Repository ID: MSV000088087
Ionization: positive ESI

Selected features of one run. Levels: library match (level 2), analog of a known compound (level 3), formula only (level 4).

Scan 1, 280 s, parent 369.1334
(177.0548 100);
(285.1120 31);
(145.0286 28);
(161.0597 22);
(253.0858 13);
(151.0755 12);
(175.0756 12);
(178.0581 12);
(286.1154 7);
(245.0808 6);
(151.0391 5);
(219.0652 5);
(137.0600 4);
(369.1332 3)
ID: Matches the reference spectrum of curcumin. Formula C21H20O6, ion [M+H]+, structure COc1cc(C=CC(=O)CC(=O)C=Cc2ccc(O)c(OC)c2)ccc1O. The spectrum does not separate it from COc1cc(C=CC(=O)C=C(O)C=Cc2ccc(O)c(OC)c2)ccc1O.
Annotated peaks: 369.1332: precursor | 285.1120: C17H17O4+ (loss of C4H4O2) | 253.0858: C16H13O3+ | 245.0808: C14H13O4+ | 219.0652: C12H11O4+ | 177.0548: C10H9O3+ | 175.0756: C11H11O2+ | 161.0597: C10H9O2+ | 151.0755: C9H11O2+ | 151.0391: C8H7O3+ | 145.0286: C9H5O2+ | 137.0600: C8H9O2+

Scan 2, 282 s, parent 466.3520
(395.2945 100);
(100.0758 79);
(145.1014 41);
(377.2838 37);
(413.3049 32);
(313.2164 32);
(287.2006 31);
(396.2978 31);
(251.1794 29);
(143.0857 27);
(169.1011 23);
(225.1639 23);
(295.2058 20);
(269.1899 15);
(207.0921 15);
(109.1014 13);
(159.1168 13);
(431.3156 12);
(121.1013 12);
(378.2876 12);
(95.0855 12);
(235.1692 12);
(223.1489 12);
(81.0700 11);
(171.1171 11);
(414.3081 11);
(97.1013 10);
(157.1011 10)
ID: The ion is C27H48NO5+.
Annotated peaks: 431.3156: C27H43O4+ (loss of H2O + NH3) | 413.3049: C27H41O3+ (loss of 2 H2O + NH3) | 395.2945: C27H39O2+ (loss of H9NO3) | 377.2838: C27H37O+ (loss of H11NO4) | 251.1794: C19H23+ | 235.1692: C15H23O2+ | 225.1639: C17H21+ | 223.1489: C17H19+ | 171.1171: C13H15+ | 169.1011: C13H13+ | 159.1168: C12H15+ | 157.1011: C12H13+ | 145.1014: C11H13+ | 143.0857: C11H11+ | 121.1013: C9H13+ | 109.1014: C8H13+ | 97.1013: C7H13+ | 95.0855: C7H11+ | 81.0700: C6H9+

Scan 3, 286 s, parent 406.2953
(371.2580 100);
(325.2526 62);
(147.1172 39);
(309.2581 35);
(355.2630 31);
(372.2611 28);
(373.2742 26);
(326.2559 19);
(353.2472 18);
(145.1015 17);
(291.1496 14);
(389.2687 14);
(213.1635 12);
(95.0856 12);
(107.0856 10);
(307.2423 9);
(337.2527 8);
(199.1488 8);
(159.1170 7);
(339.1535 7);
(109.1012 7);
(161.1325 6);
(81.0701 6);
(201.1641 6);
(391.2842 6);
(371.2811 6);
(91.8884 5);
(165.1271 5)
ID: The ion is C24H40NO4+.
Annotated peaks: 389.2687: C24H37O4+ (loss of NH3) | 371.2580: C24H35O3+ (loss of H2O + NH3) | 353.2472: C24H33O2+ (loss of 2 H2O + NH3) | 325.2526: C23H33O+ (loss of CH7NO3) | 309.2581: C23H33+ (loss of CH7NO4) | 307.2423: C23H31+ (loss of CH9NO4) | 213.1635: C16H21+ | 201.1641: C15H21+ | 199.1488: C15H19+ | 165.1271: C11H17O+ | 161.1325: C12H17+ | 159.1170: C12H15+ | 147.1172: C11H15+ | 145.1015: C11H13+ | 109.1012: C8H13+ | 107.0856: C8H11+ | 95.0856: C7H11+ | 81.0701: C6H9+

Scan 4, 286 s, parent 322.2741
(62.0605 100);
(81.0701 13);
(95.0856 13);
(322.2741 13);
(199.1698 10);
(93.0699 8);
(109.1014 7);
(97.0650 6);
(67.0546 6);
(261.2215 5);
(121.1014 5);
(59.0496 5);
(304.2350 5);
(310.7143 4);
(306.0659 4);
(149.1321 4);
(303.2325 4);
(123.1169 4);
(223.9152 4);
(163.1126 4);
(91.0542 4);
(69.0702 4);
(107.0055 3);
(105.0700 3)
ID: Lipid: NAE 18:3 (C20H35NO2, [M+H]+).
Annotated peaks: 322.2741: precursor | 261.2215: C18H29O+ (loss of C2H7NO) | 199.1698: C12H23O2+ | 149.1321: C11H17+ | 121.1014: C9H13+ | 109.1014: C8H13+ | 97.0650: C6H9O+ | 95.0856: C7H11+ | 93.0699: C7H9+ | 81.0701: C6H9+ | 67.0546: C5H7+ | 62.0605: C2H8NO+ | 59.0496: C3H7O+

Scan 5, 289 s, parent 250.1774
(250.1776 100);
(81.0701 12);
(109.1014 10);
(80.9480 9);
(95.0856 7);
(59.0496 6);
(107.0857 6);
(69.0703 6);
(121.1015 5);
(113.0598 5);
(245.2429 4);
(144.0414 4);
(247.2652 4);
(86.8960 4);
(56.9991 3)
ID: The ion is C13H25NNaO2+. This ion alone may not settle the call.
Annotated peaks: 250.1776: precursor | 121.1015: C9H13+ | 113.0598: C6H9O2+ | 109.1014: C8H13+ | 107.0857: C8H11+ | 95.0856: C7H11+ | 81.0701: C6H9+ | 69.0703: C5H9+ | 59.0496: C3H7O+

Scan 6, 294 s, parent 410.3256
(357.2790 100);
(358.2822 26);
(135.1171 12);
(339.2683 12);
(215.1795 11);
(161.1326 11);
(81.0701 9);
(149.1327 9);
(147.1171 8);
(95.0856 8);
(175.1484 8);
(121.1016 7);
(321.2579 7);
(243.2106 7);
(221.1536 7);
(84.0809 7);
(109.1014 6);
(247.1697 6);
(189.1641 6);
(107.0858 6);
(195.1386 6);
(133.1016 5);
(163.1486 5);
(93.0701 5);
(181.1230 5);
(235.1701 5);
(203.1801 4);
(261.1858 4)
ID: The ion is C24H44NO4+.
Annotated peaks: 357.2790: C24H37O2+ (loss of 2 H2O + NH3) | 339.2683: C24H35O+ (loss of H9NO3) | 321.2579: C24H33+ (loss of H11NO4) | 235.1701: C15H23O2+ | 221.1536: C14H21O2+ | 215.1795: C16H23+ | 203.1801: C15H23+ | 195.1386: C12H19O2+ | 189.1641: C14H21+ | 181.1230: C11H17O2+ | 175.1484: C13H19+ | 163.1486: C12H19+ | 161.1326: C12H17+ | 149.1327: C11H17+ | 147.1171: C11H15+ | 135.1171: C10H15+ | 133.1016: C10H13+ | 121.1016: C9H13+ | 109.1014: C8H13+ | 107.0858: C8H11+ | 95.0856: C7H11+ | 93.0701: C7H9+ | 81.0701: C6H9+

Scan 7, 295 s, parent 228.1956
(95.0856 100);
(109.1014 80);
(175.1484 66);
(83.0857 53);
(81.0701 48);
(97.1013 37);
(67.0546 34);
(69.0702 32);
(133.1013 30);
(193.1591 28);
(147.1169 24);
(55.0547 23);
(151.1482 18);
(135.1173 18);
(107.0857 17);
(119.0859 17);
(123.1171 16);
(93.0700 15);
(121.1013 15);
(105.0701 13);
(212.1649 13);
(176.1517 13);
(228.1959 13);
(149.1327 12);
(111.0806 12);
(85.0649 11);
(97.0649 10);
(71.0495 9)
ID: The ion is C13H26NO2+.
Annotated peaks: 228.1959: precursor | 212.1649: C12H22NO2+ (loss of CH4) | 193.1591: C13H21O+ (loss of H2O + NH3) | 175.1484: C13H19+ (loss of 2 H2O + NH3) | 151.1482: C11H19+ (loss of C2H7NO2) | 149.1327: C11H17+ (loss of C2H9NO2) | 147.1169: C11H15+ (loss of C2H11NO2) | 135.1173: C10H15+ (loss of C3H11NO2) | 133.1013: C10H13+ (loss of C3H13NO2) | 123.1171: C9H15+ | 121.1013: C9H13+ | 119.0859: C9H11+ | 111.0806: C7H11O+ | 109.1014: C8H13+ | 107.0857: C8H11+ | 105.0701: C8H9+ | 97.1013: C7H13+ | 97.0649: C6H9O+ | 95.0856: C7H11+ | 93.0700: C7H9+ | 85.0649: C5H9O+ | 83.0857: C6H11+ | 81.0701: C6H9+ | 71.0495: C4H7O+ | 69.0702: C5H9+ | 67.0546: C5H7+ | 55.0547: C4H7+

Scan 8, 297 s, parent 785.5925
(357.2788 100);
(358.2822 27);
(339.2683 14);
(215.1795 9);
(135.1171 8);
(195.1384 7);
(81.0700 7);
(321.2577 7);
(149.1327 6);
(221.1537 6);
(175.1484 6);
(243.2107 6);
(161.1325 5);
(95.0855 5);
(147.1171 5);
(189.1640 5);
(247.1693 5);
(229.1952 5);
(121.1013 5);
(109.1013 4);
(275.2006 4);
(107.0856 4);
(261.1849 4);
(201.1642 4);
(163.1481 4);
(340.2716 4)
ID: The ion is C48H81O8+. Likely class: Steroids and steroid derivatives.
Ranked candidates for C24H40O4 [2M+H]+: Deoxycholic acid, CC(CCC(=O)O)C1CCC2C3CCC4CC(O)CCC4(C)C3CC(O)C12C (0.30) | ChenoDeoxyCholic acid, CC(CCC(=O)O)C1CCC2C3C(O)CC4CC(O)CCC4(C)C3CCC12C (0.13) | Hyodeoxycholic acid, CC(CCC(=O)O)C1CCC2C3CC(O)C4CC(O)CCC4(C)C3CCC12C (0.05) | CC(CCC(=O)O)C1CCC2C3CCC4CC(O)CCC4(C)C3C(O)CC12C (0.04) | 1beta,3alpha-Dihydroxy-5beta-cholan-24-oic Acid, CC(CCC(=O)O)C1CCC2C3CCC4CC(O)CC(O)C4(C)C3CCC12C (0.03) | not listed (0.45)
Annotated peaks: 357.2788: C24H37O2+ | 339.2683: C24H35O+ | 321.2577: C24H33+ | 247.1693: C16H23O2+ | 243.2107: C18H27+ | 229.1952: C17H25+ | 221.1537: C14H21O2+ | 215.1795: C16H23+ | 195.1384: C12H19O2+ | 189.1640: C14H21+ | 175.1484: C13H19+ | 161.1325: C12H17+ | 149.1327: C11H17+ | 147.1171: C11H15+ | 135.1171: C10H15+ | 121.1013: C9H13+ | 109.1013: C8H13+ | 95.0855: C7H11+ | 81.0700: C6H9+

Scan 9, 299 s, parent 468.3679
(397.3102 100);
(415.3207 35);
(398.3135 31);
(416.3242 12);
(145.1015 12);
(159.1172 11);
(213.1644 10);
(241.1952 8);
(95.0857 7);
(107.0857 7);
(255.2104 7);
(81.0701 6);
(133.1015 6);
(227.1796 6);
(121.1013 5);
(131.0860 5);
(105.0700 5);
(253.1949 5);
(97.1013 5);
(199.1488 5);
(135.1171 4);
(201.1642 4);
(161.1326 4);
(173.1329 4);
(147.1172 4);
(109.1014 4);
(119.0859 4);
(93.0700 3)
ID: Neutral formula C27H46O5 ([M+NH4]+); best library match trihydroxycholestanoic acid, SMILES CC(CCCC(C)C1CCC2C3C(O)CC4CC(O)CCC4(C)C3CC(O)C12C)C(=O)O.
Annotated peaks: 415.3207: C27H43O3+ (loss of 2 H2O + NH3) | 397.3102: C27H41O2+ (loss of H9NO3) | 255.2104: C19H27+ | 253.1949: C19H25+ | 241.1952: C18H25+ | 227.1796: C17H23+ | 213.1644: C16H21+ | 201.1642: C15H21+ | 199.1488: C15H19+ | 173.1329: C13H17+ | 161.1326: C12H17+ | 159.1172: C12H15+ | 147.1172: C11H15+ | 145.1015: C11H13+ | 135.1171: C10H15+ | 133.1015: C10H13+ | 131.0860: C10H11+ | 121.1013: C9H13+ | 119.0859: C9H11+ | 109.1014: C8H13+ | 107.0857: C8H11+ | 105.0700: C8H9+ | 97.1013: C7H13+ | 95.0857: C7H11+ | 93.0700: C7H9+ | 81.0701: C6H9+

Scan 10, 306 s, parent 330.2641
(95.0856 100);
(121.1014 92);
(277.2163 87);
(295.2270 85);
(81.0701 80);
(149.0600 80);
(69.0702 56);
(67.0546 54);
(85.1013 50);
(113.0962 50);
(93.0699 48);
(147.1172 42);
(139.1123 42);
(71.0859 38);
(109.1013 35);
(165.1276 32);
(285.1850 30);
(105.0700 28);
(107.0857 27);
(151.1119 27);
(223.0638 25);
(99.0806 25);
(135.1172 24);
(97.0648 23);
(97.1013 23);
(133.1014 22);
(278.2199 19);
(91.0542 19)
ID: The ion is C18H36NO4+.
Annotated peaks: 295.2270: C18H31O3+ (loss of H2O + NH3) | 277.2163: C18H29O2+ (loss of 2 H2O + NH3) | 165.1276: C11H17O+ | 151.1119: C10H15O+ | 149.0600: C9H9O2+ | 147.1172: C11H15+ | 139.1123: C9H15O+ | 135.1172: C10H15+ | 133.1014: C10H13+ | 121.1014: C9H13+ | 113.0962: C7H13O+ | 109.1013: C8H13+ | 107.0857: C8H11+ | 105.0700: C8H9+ | 99.0806: C6H11O+ | 97.1013: C7H13+ | 97.0648: C6H9O+ | 95.0856: C7H11+ | 93.0699: C7H9+ | 91.0542: C7H7+ | 85.1013: C6H13+ | 81.0701: C6H9+ | 71.0859: C5H11+ | 69.0702: C5H9+ | 67.0546: C5H7+

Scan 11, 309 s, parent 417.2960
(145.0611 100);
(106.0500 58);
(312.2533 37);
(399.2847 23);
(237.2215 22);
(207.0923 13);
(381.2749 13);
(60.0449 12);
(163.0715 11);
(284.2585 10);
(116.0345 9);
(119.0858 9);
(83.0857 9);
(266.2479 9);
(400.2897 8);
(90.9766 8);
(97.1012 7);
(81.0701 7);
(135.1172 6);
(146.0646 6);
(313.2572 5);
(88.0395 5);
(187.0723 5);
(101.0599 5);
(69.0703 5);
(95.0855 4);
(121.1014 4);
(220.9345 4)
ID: C21H41N2O6+; most likely C21H40N2O6 as [M+H]+. No structure assigned. Likely class: Carboxylic acids and derivatives.
Ranked candidates for C21H40N2O6 [M+H]+: CCCCCCCCCCCCCC(O)CC(=O)NCC(=O)NC(CO)C(=O)O (in silico) (0.15) | CC(C)CCCCCCCCCCC(O)CC(=O)NCC(=O)NC(CO)C(=O)O (in silico) (0.06) | not listed (0.79)
Annotated peaks: 399.2847: C21H39N2O5+ (loss of H2O) | 381.2749: C21H37N2O4+ (loss of 2 H2O) | 312.2533: C18H34NO3+ | 284.2585: C17H34NO2+ | 266.2479: C17H32NO+ | 237.2215: C16H29O+ | 187.0723: C7H11N2O4+ | 163.0715: C5H11N2O4+ | 145.0611: C5H9N2O3+ | 135.1172: C10H15+ | 121.1014: C9H13+ | 119.0858: C9H11+ | 116.0345: C4H6NO3+ | 106.0500: C3H8NO3+ | 101.0599: C5H9O2+ | 97.1012: C7H13+ | 95.0855: C7H11+ | 88.0395: C3H6NO2+ | 83.0857: C6H11+ | 81.0701: C6H9+ | 69.0703: C5H9+ | 60.0449: C2H6NO+

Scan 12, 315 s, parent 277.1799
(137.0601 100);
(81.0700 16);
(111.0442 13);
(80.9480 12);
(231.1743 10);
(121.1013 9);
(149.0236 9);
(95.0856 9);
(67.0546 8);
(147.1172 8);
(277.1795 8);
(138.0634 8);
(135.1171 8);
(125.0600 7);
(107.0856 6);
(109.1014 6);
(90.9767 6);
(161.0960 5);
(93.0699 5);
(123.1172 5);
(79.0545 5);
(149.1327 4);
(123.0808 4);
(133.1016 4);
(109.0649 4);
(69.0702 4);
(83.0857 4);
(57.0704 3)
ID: The ion is C17H25O3+.
Ranked candidates for C17H24O3 [M+H]+: shogaol, CCCCCC=CC(=O)CCc1ccc(O)c(OC)c1 (0.17) | not listed (0.83)
Annotated peaks: 277.1795: precursor | 231.1743: C16H23O+ (loss of CH2O2) | 161.0960: C11H13O+ | 149.1327: C11H17+ | 149.0236: C8H5O3+ | 147.1172: C11H15+ | 137.0601: C8H9O2+ | 135.1171: C10H15+ | 133.1016: C10H13+ | 125.0600: C7H9O2+ | 123.1172: C9H15+ | 123.0808: C8H11O+ | 121.1013: C9H13+ | 111.0442: C6H7O2+ | 109.1014: C8H13+ | 109.0649: C7H9O+ | 107.0856: C8H11+ | 95.0856: C7H11+ | 93.0699: C7H9+ | 81.0700: C6H9+ | 79.0545: C6H7+ | 67.0546: C5H7+

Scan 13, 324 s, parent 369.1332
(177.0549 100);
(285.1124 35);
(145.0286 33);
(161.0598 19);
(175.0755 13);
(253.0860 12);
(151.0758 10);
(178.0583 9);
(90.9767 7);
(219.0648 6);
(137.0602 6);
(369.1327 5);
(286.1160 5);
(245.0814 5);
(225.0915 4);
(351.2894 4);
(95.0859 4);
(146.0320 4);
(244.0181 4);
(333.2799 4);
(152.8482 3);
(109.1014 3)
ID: Formula C21H20O6, ion [M+H]+. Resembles curcumin (COc1cc(C=CC(=O)CC(=O)C=Cc2ccc(O)c(OC)c2)ccc1O) but not peak for peak; possibly an isomer. The isomer COc1cc(C=CC(=O)C=C(O)C=Cc2ccc(O)c(OC)c2)ccc1O fits about as well.
Annotated peaks: 369.1327: precursor | 285.1124: C17H17O4+ (loss of C4H4O2) | 253.0860: C16H13O3+ | 245.0814: C14H13O4+ | 225.0915: C15H13O2+ | 219.0648: C12H11O4+ | 177.0549: C10H9O3+ | 175.0755: C11H11O2+ | 161.0598: C10H9O2+ | 151.0758: C9H11O2+ | 145.0286: C9H5O2+ | 137.0602: C8H9O2+ | 95.0859: C7H11+

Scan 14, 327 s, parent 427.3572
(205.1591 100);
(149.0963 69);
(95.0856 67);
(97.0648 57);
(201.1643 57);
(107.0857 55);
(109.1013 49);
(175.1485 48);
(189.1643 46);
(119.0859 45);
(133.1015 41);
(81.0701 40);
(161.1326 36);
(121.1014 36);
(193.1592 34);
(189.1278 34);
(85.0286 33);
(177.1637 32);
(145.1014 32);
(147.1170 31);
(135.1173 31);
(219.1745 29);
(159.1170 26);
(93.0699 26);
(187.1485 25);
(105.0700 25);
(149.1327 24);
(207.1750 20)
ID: The ion is C29H47O2+.
Annotated peaks: 219.1745: C15H23O+ | 207.1750: C14H23O+ | 205.1591: C14H21O+ | 201.1643: C15H21+ | 193.1592: C13H21O+ | 189.1643: C14H21+ | 189.1278: C13H17O+ | 187.1485: C14H19+ | 177.1637: C13H21+ | 175.1485: C13H19+ | 161.1326: C12H17+ | 159.1170: C12H15+ | 149.1327: C11H17+ | 149.0963: C10H13O+ | 147.1170: C11H15+ | 145.1014: C11H13+ | 135.1173: C10H15+ | 133.1015: C10H13+ | 121.1014: C9H13+ | 119.0859: C9H11+ | 109.1013: C8H13+ | 107.0857: C8H11+ | 105.0700: C8H9+ | 97.0648: C6H9O+ | 95.0856: C7H11+ | 93.0699: C7H9+ | 85.0286: C4H5O2+ | 81.0701: C6H9+

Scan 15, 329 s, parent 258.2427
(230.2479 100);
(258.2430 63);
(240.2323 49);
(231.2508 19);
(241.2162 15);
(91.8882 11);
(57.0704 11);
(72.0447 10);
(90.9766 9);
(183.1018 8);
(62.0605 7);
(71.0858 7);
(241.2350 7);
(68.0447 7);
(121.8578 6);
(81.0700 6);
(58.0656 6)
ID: C15H32NO2+; most likely C15H31NO2 as [M+H]+. No structure assigned.
Ranked candidates for C15H31NO2 [M+H]+: CCCCCCCCCCCCN(C=O)CCO (in silico) (0.20) | not listed (0.80)
Annotated peaks: 258.2430: precursor | 241.2162: C15H29O2+ (loss of NH3) | 240.2323: C15H30NO+ (loss of H2O) | 230.2479: C14H32NO+ (loss of CO) | 81.0700: C6H9+ | 72.0447: C3H6NO+ | 71.0858: C5H11+ | 62.0605: C2H8NO+ | 58.0656: C3H8N+ | 57.0704: C4H9+

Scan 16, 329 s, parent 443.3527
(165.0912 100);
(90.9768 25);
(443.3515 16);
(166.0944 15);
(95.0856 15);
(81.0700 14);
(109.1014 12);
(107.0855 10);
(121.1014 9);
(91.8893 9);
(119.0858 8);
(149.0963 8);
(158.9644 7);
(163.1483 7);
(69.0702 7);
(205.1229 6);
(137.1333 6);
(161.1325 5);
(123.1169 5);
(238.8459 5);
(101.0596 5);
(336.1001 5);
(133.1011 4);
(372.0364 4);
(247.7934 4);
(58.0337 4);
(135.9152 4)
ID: The ion is C29H47O3+.
Ranked candidates: 13'-carboxy-alpha-tocopherol, Cc1c(C)c2c(c(C)c1O)CCC(C)(CCCC(C)CCCC(C)CCCC(C)C(=O)O)O2 as [M+H-H2O]+ (0.09) | CC(C)=CCCC(C)=CCCC(C)=CCCC(C)(O)CCc1c(C)c(C)c(O)c(O)c1C as [M+H]+ (0.06) | CC(C)=CCCC(C)=CCCC(C)=CCCC(C)(O)CCc1c(C)c(O)c(C)c(C)c1O as [M+H]+ (0.06) | CC(C)=CCCC(C)=CCCC(C)=CCCC(C)(O)CCc1c(C)c(C)c(C)c(O)c1O as [M+H]+ (0.05) | not listed (0.74)
Annotated peaks: 443.3515: precursor | 205.1229: C13H17O2+ | 165.0912: C10H13O2+ | 163.1483: C12H19+ | 161.1325: C12H17+ | 149.0963: C10H13O+ | 137.1333: C10H17+ | 133.1011: C10H13+ | 123.1169: C9H15+ | 121.1014: C9H13+ | 119.0858: C9H11+ | 109.1014: C8H13+ | 107.0855: C8H11+ | 101.0596: C5H9O2+ | 95.0856: C7H11+ | 81.0700: C6H9+ | 69.0702: C5H9+

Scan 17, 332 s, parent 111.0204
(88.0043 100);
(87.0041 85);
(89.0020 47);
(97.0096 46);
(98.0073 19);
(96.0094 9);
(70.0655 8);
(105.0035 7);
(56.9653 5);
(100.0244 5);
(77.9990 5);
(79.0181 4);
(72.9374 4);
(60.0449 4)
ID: No annotation.

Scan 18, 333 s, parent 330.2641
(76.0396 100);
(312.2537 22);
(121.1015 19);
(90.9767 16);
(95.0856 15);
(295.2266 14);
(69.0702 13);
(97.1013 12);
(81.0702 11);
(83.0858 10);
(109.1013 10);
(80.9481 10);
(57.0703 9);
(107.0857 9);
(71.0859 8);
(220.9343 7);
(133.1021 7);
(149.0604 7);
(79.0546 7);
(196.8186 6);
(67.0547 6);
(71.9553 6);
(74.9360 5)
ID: The ion is C18H36NO4+. Likely class: Carboxylic acids and derivatives.
Annotated peaks: 312.2537: C18H34NO3+ (loss of H2O) | 295.2266: C18H31O3+ (loss of H2O + NH3) | 149.0604: C9H9O2+ | 133.1021: C10H13+ | 121.1015: C9H13+ | 109.1013: C8H13+ | 107.0857: C8H11+ | 97.1013: C7H13+ | 95.0856: C7H11+ | 83.0858: C6H11+ | 81.0702: C6H9+ | 79.0546: C6H7+ | 76.0396: C2H6NO2+ | 71.0859: C5H11+ | 69.0702: C5H9+ | 67.0547: C5H7+ | 57.0703: C4H9+

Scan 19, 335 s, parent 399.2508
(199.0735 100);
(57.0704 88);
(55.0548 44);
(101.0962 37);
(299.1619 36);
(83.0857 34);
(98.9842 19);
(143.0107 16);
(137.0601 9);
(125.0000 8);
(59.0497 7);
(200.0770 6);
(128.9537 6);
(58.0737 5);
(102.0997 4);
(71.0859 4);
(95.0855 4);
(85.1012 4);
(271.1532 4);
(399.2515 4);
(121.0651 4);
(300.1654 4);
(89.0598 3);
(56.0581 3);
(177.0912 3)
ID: C18H39O7P, seen as [M+H]+; assigned to Tri(butoxyethyl)phosphate, CCCCOCCOP(=O)(OCCOCCCC)OCCOCCCC. Likely class: Organic phosphoric acids and derivatives.
Ranked candidates for C18H39O7P [M+H]+: Tri(butoxyethyl)phosphate, CCCCOCCOP(=O)(OCCOCCCC)OCCOCCCC (0.95) | not listed (0.05)
Annotated peaks: 399.2515: precursor | 299.1619: C12H28O6P+ | 199.0735: C6H16O5P+ | 143.0107: C2H8O5P+ | 137.0601: C8H9O2+ | 125.0000: C2H6O4P+ | 101.0962: C6H13O+ | 98.9842: H4O4P+ | 95.0855: C7H11+ | 83.0857: C6H11+ | 71.0859: C5H11+ | 59.0497: C3H7O+ | 57.0704: C4H9+ | 55.0548: C4H7+

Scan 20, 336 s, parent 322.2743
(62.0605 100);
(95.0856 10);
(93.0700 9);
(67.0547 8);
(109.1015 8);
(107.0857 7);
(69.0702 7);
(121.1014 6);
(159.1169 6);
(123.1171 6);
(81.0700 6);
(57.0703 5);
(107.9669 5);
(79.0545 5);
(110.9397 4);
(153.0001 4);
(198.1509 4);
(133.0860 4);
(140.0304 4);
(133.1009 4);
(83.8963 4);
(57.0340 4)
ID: Level 3: NAE 18:3 | C20H35NO2 | [M+H]+.
Annotated peaks: 159.1169: C12H15+ | 133.1009: C10H13+ | 123.1171: C9H15+ | 121.1014: C9H13+ | 109.1015: C8H13+ | 107.0857: C8H11+ | 95.0856: C7H11+ | 93.0700: C7H9+ | 81.0700: C6H9+ | 79.0545: C6H7+ | 69.0702: C5H9+ | 67.0547: C5H7+ | 62.0605: C2H8NO+ | 57.0703: C4H9+

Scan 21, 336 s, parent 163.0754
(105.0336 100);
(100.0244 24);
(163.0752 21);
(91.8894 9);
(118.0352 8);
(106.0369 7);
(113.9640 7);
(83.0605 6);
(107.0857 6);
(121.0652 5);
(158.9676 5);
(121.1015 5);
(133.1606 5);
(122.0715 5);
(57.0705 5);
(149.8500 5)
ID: The ion is C10H11O2+. Possibly formed in the source.
Annotated peaks: 163.0752: precursor | 121.0652: C8H9O+ (loss of C2H2O) | 107.0857: C8H11+ (loss of C2O2) | 105.0336: C7H5O+ (loss of C3H6O)

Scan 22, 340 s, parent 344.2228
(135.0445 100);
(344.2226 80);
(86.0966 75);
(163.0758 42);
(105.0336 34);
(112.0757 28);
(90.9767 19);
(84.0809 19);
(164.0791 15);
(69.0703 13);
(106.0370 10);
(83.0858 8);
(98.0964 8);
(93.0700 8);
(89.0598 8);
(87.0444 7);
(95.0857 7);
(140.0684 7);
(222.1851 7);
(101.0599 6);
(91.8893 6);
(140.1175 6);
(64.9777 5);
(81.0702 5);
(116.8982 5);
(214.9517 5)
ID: C21H30NO3+; most likely C21H29NO3 as [M+H]+. No structure assigned.
Ranked candidates for C21H29NO3 [M+H]+: Piperolein B, O=C(CCCCCCC=Cc1ccc2c(c1)OCO2)N1CCCCC1 (0.30) | CC(CCCCC=Cc1ccc2c(c1)OCO2)C(=O)N1CCCCC1 (in silico) (0.03) | not listed (0.67)
Annotated peaks: 344.2226: precursor | 222.1851: C14H24NO+ | 163.0758: C10H11O2+ | 135.0445: C8H7O2+ | 112.0757: C6H10NO+ | 105.0336: C7H5O+ | 101.0599: C5H9O2+ | 98.0964: C6H12N+ | 95.0857: C7H11+ | 93.0700: C7H9+ | 87.0444: C4H7O2+ | 86.0966: C5H12N+ | 84.0809: C5H10N+ | 83.0858: C6H11+ | 81.0702: C6H9+ | 69.0703: C5H9+
